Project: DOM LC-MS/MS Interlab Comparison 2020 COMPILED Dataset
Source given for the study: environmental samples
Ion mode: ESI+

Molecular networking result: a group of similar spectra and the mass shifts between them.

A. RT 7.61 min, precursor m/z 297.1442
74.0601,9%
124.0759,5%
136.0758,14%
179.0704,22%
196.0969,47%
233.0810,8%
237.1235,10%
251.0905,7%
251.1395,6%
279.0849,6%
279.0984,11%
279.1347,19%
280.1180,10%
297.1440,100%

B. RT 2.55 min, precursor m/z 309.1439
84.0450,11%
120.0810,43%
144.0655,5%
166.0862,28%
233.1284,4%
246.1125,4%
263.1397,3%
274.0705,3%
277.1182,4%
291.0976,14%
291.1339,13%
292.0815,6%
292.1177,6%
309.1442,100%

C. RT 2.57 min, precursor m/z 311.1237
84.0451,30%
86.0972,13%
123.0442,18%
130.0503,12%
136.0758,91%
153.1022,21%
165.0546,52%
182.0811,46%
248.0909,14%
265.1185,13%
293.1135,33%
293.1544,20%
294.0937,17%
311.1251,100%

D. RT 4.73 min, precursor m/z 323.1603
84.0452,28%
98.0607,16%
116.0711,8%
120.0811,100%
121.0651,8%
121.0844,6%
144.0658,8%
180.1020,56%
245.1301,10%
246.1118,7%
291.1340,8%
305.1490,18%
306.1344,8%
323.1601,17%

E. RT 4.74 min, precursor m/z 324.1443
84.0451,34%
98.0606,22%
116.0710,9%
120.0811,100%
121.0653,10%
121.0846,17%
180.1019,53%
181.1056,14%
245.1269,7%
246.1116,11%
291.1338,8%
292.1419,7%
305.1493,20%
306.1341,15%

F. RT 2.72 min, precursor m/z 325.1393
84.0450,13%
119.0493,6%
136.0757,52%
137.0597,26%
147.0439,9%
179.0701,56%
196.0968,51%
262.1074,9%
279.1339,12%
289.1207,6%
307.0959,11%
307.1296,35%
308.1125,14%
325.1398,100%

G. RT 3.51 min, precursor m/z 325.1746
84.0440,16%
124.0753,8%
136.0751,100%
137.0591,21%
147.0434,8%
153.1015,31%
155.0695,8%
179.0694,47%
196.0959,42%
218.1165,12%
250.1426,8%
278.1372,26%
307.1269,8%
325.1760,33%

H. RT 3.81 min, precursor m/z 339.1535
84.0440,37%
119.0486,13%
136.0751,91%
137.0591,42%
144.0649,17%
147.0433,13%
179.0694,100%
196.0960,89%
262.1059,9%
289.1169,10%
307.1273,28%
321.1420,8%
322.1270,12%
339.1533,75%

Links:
C to F: +14.0156, +CH2
F to H: +14.0143, +CH2
A to F: +27.9950, +CO
D to H: +15.9932, +O
G to H: +13.9790, +O -H2
D to E: +0.9840, +O -HN
B to D: +14.0164, +CH2

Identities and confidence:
C: Tentative: Glutamyltyrosine (C14H18N2O6, [M+H]+), NC(CCC(=O)NC(Cc1ccc(O)cc1)C(=O)O)C(=O)O, or a close isomer. Belongs to Organic acids and derivatives / Carboxylic acids and derivatives.
F: Assigned ions: 308.1125 C15H18NO6+, 307.1296 C15H19N2O5+, 196.0968 C10H14NO3+, 179.0701 C10H11O3+, 137.0597 C8H9O2+, 136.0757 C8H10NO+. C15H21N2O6+; most likely C15H20N2O6 as [M+H]+. No structure assigned. Class: Carboxylic acids and derivatives.
H: The ion is C16H23N2O6+. Class: Carboxylic acids and derivatives.
A: Assigned ions: 279.1347 C14H19N2O4+, 196.0969 C10H14NO3+, 179.0704 C10H11O3+, 136.0758 C8H10NO+. C14H21N2O5+; most likely C14H20N2O5 as [M+H]+. No structure assigned. Class: Carboxylic acids and derivatives.
D: The ion is C16H23N2O5+. Class: Carboxylic acids and derivatives.
G: Ion formula probably C16H25N2O5+.
E: C16H22NO6+; most likely C16H21NO6 as [M+H]+. No structure assigned. Class: Carboxylic acids and derivatives.
B: C15H21N2O5+; most likely C15H20N2O5 as [M+H]+. No structure assigned. Class: Carboxylic acids and derivatives.
